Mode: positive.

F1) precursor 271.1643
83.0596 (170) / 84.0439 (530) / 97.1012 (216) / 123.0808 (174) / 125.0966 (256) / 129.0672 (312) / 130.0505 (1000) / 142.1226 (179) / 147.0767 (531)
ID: Composition C13H23N2O4+; not identified further. Likely class: Carboxylic acids and derivatives. RT 3.7 min. Energy setting: 20.
Annotated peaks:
147.0767 C5H11N2O3+
142.1226 C8H16NO+
130.0505 C5H8NO3+
129.0672 C5H9N2O2+
125.0966 C8H13O+
123.0808 C8H11O+
97.1012 C7H13+
84.0439 C4H6NO+
83.0596 C4H7N2+

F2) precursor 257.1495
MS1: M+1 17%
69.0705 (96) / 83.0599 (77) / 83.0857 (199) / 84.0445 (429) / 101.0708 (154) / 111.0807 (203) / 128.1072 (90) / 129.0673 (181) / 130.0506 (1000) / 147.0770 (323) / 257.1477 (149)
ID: Ion C12H21N2O4+, likely [M+H]+ of C12H20N2O4; structure open. Likely class: Carboxylic acids and derivatives. RT 3.9 min. Energy setting: 20.
Annotated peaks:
257.1477 C12H21N2O4+ (precursor)
147.0770 C5H11N2O3+
130.0506 C5H8NO3+
129.0673 C5H9N2O2+
128.1072 C7H14NO+
111.0807 C7H11O+
101.0708 C4H9N2O+
84.0445 C4H6NO+
83.0857 C6H11+
83.0599 C4H7N2+
69.0705 C5H9+
Possible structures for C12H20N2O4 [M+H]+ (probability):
17% N(2)-[(2E)-3-methylhex-2-enoyl]-glutamine, CCCC(C)=CC(=O)NC(CCC(N)=O)C(=O)O
6% 5-amino-2-(hept-2-enoylamino)-5-oxopentanoic acid, CCCCC=CC(=O)NC(CCC(N)=O)C(=O)O (in silico)
77% other

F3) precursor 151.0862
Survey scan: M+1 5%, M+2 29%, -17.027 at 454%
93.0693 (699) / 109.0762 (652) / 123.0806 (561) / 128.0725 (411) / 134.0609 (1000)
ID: Ion C8H11N2O+, likely [M+H]+ of C8H10N2O; structure open. RT 4.0 min. Energy setting: 20.
Annotated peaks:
134.0609 C8H8NO+ loss of NH3
109.0762 C6H9N2+ loss of C2H2O
93.0693 C7H9+ loss of CH2N2O
Possible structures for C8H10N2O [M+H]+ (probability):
22% 2-amino-1,3-dihydroisoindol-4-ol, NN1Cc2cccc(O)c2C1
4% 2-amino-1,3-dihydroisoindol-5-ol, NN1Cc2ccc(O)cc2C1
74% other

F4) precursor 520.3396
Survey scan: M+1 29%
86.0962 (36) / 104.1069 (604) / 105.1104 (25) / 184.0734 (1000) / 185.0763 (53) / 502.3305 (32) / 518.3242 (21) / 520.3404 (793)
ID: Level 3: LPC 18:2 | C26H50NO7P | [M+H]+. RT 4.4 min. Energy setting: 20.
Annotated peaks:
520.3404 C26H51NO7P+ (precursor)
184.0734 C5H15NO4P+
104.1069 C5H14NO+

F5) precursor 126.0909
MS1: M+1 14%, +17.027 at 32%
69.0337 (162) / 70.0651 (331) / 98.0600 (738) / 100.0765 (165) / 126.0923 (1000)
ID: Composition C7H12NO+; not identified further. May be an in-source fragment. RT 3.4 min. Energy setting: 20.
Annotated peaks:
126.0923 C7H12NO+ (precursor)
100.0765 C5H10NO+ loss of C2H2
98.0600 C5H8NO+ loss of C2H4
70.0651 C4H8N+ loss of C3H4O
69.0337 C4H5O+ loss of C3H7N

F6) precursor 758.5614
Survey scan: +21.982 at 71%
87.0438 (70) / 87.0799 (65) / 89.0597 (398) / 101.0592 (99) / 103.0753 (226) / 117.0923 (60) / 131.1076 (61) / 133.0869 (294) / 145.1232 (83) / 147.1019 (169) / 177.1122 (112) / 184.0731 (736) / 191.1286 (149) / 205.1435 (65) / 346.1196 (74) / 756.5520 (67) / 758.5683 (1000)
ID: Ion C42H81NO8P+, likely [M+H]+ of C42H80NO8P; structure open. Likely class: Glycerophospholipids. RT 4.3 min. Energy setting: 20.
Annotated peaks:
758.5683 C42H81NO8P+ (precursor)
205.1435 C10H21O4+
191.1286 C9H19O4+
184.0731 C5H15NO4P+
147.1019 C7H15O3+
145.1232 C8H17O2+
131.1076 C7H15O2+
117.0923 C6H13O2+
103.0753 C5H11O2+
101.0592 C5H9O2+
87.0799 C5H11O+
87.0438 C4H7O2+

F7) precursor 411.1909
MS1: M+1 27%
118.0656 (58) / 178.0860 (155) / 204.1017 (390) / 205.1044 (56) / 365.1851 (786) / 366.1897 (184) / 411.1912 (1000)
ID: Ion C23H27N2O5+, likely [M+H]+ of C23H26N2O5; structure open. Likely class: Carboxylic acids and derivatives. RT 4.4 min. Energy setting: 20.
Annotated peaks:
411.1912 C23H27N2O5+ (precursor)
365.1851 C22H25N2O3+ loss of CH2O2
204.1017 C12H14NO2+
178.0860 C10H12NO2+
118.0656 C8H8N+
Possible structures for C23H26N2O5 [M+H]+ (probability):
20% COC(=O)CN1C(=O)C(NC(CCc2ccccc2)C(=O)O)CCc2ccccc21 (in silico)
7% O=C(O)CN1C(=O)C(NC(CCc2ccccc2)C(=O)O)CCCc2ccccc21
73% other

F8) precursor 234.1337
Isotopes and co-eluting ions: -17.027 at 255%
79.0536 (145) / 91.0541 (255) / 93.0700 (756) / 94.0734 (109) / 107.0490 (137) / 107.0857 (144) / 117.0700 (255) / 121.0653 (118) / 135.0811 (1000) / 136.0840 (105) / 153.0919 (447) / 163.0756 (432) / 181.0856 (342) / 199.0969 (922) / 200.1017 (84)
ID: Ion C10H20NO5+, likely [M+NH4]+ of C10H16O5; structure open. RT 4.1 min. Energy setting: 20.
Annotated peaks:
199.0969 C10H15O4+ loss of H2O + NH3
181.0856 C10H13O3+ loss of 2 H2O + NH3
163.0756 C10H11O2+ loss of H9NO3
153.0919 C9H13O2+ loss of CH7NO3
135.0811 C9H11O+ loss of CH9NO4
121.0653 C8H9O+
117.0700 C9H9+
107.0857 C8H11+
107.0490 C7H7O+
93.0700 C7H9+
91.0541 C7H7+
79.0536 C6H7+

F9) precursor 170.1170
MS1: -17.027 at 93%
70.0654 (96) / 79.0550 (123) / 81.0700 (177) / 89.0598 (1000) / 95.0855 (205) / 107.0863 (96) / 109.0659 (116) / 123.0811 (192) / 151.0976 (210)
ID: Composition C9H16NO2+; not identified further. RT 3.5 min. Energy setting: 20.
Annotated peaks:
123.0811 C8H11O+ loss of CH5NO
109.0659 C7H9O+ loss of C2H7NO
107.0863 C8H11+ loss of CH5NO2
95.0855 C7H11+ loss of C2H5NO2
81.0700 C6H9+ loss of C3H7NO2
79.0550 C6H7+ loss of C3H9NO2
70.0654 C4H8N+

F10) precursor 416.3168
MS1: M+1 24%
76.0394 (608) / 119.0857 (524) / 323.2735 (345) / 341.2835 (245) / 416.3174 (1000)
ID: Ion C26H42NO3+, likely [M+H]+ of C26H41NO3; structure open. Likely class: Steroids and steroid derivatives. RT 3.9 min. Energy setting: 20.
Annotated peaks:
416.3174 C26H42NO3+ (precursor)
341.2835 C24H37O+ loss of C2H5NO2
323.2735 C24H35+ loss of C2H7NO3
119.0857 C9H11+
76.0394 C2H6NO2+

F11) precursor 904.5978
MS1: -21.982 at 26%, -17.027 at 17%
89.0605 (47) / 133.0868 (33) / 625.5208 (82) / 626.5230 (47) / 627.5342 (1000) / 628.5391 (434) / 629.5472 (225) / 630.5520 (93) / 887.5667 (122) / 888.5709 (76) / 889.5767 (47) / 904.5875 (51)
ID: Composition C47H87NO13P+; not identified further. Likely class: Glycerophospholipids. RT 3.3 min. Energy setting: 20.
Annotated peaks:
904.5875 C47H87NO13P+ (precursor)
887.5667 C47H84O13P+ loss of NH3

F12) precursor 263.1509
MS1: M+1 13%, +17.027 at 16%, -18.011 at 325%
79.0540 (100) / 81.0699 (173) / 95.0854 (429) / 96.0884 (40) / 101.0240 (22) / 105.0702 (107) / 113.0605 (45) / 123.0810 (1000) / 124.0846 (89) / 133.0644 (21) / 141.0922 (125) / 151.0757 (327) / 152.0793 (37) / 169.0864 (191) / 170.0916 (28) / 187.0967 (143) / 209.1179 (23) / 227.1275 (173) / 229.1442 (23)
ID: Ion C12H23O6+, likely [M+H]+ of C12H22O6; structure open. RT 3.7 min. Energy setting: 20.
Annotated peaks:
227.1275 C12H19O4+ loss of 2 H2O
187.0967 C9H15O4+ loss of C3H8O2
169.0864 C9H13O3+ loss of C3H10O3
151.0757 C9H11O2+
141.0922 C8H13O2+
123.0810 C8H11O+
113.0605 C6H9O2+
105.0702 C8H9+
95.0854 C7H11+
81.0699 C6H9+
79.0540 C6H7+

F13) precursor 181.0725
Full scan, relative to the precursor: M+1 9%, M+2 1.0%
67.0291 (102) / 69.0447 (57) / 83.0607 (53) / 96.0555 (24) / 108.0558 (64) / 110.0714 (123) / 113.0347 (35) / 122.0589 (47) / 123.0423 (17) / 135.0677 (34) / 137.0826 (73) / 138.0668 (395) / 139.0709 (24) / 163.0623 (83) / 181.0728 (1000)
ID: C7H8N4O2, seen as [M+H]+. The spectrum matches Theobromine, Cn1cnc2c1c(=O)[nH]c(=O)n2C (MSI level 2). Compound class: Imidazopyrimidines. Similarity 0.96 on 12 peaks. RT 3.9 min. Energy setting: 20.
Annotated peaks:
181.0728 C7H9N4O2+ (precursor)
163.0623 C7H7N4O+ loss of H2O
138.0668 C6H8N3O+ loss of HNCO
137.0826 C6H9N4+ loss of CO2
135.0677 C6H7N4+ loss of CH2O2
113.0347 C4H5N2O2+ loss of C3H4N2
110.0714 C5H8N3+ loss of C2HNO2
108.0558 C5H6N3+ loss of C2H3NO2
83.0607 C4H7N2+ loss of C3H2N2O2
69.0447 C3H5N2+
67.0291 C3H3N2+

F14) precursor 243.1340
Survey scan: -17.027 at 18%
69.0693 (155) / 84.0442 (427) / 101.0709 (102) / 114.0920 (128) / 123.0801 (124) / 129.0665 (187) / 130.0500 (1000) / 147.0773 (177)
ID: Ion C11H19N2O4+, likely [M+H]+ of C11H18N2O4; structure open. Likely class: Carboxylic acids and derivatives. RT 4.2 min. Energy setting: 20.
Annotated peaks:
147.0773 C5H11N2O3+ loss of C6H8O
130.0500 C5H8NO3+
129.0665 C5H9N2O2+
123.0801 C8H11O+
114.0920 C6H12NO+
101.0709 C4H9N2O+
84.0442 C4H6NO+
69.0693 C5H9+

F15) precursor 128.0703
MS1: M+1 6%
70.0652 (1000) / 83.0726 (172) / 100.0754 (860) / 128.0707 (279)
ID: Composition C6H10NO2+; not identified further. RT 4.2 min. Energy setting: 20.
Annotated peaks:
128.0707 C6H10NO2+ (precursor)
100.0754 C5H10NO+ loss of CO
70.0652 C4H8N+ loss of C2H2O2
Possible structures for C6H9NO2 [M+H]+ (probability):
21% 5,6,7,7a-tetrahydro-3H-pyrrolo[1,2-c][1,3]oxazol-1-one, O=C1OCN2CCCC12
79% other

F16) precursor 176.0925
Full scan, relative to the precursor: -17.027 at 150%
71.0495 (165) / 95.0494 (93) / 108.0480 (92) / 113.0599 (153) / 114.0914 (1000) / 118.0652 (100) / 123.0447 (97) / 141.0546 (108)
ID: Composition C7H14NO4+; not identified further. RT 3.6 min. Energy setting: 20.
Annotated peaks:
141.0546 C7H9O3+ loss of H2O + NH3
123.0447 C7H7O2+ loss of 2 H2O + NH3
114.0914 C6H12NO+ loss of CH2O3
113.0599 C6H9O2+ loss of CH5NO2
95.0494 C6H7O+ loss of CH7NO3
71.0495 C4H7O+
Possible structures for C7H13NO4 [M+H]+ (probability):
11% 2-aminoheptanedioic acid, NC(CCCCC(=O)O)C(=O)O
89% other

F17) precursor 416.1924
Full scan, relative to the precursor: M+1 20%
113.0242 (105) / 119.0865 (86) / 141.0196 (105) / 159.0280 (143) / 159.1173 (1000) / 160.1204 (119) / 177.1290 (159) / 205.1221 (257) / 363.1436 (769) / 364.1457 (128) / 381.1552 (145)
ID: Ion C19H30NO9+, likely [M+NH4]+ of C19H26O9; structure open. RT 4.4 min. Energy setting: 20.
Annotated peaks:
381.1552 C19H25O8+ loss of H2O + NH3
363.1436 C19H23O7+ loss of 2 H2O + NH3
205.1221 C13H17O2+
177.1290 C12H17O+
159.1173 C12H15+
159.0280 C6H7O5+
141.0196 C6H5O4+
119.0865 C9H11+
113.0242 C5H5O3+

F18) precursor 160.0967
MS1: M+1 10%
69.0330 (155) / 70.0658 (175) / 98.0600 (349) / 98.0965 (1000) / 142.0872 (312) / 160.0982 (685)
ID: Ion C7H14NO3+, likely [M+H]+ of C7H13NO3; structure open. RT 4.3 min. Energy setting: 20.
Annotated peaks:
160.0982 C7H14NO3+ (precursor)
142.0872 C7H12NO2+ loss of H2O
98.0965 C6H12N+ loss of CH2O3
98.0600 C5H8NO+ loss of C2H6O2
70.0658 C4H8N+ loss of C3H6O3
69.0330 C4H5O+ loss of C3H9NO2
Possible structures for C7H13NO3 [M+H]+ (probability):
11% 1-(2,3-dihydroxypropyl)pyrrolidin-2-one, O=C1CCCN1CC(O)CO (in silico)
5% O=C(O)CC(O)C1CCCN1 (in silico)
3% C2:0 N-Acyl 5-aminovaleric acid, CC(=O)NCCCCC(=O)O
81% other

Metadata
Organism or sample type: Homo sapiens
Acquired on: Bruker Impact II QqTOF
Clinical group: compensated NAFLD-related cirrhosis
Method: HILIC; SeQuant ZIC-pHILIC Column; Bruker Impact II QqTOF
Material: serum
Sample: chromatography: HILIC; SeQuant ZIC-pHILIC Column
Dataset: Cirrhosis-related metabolomics study
Accession: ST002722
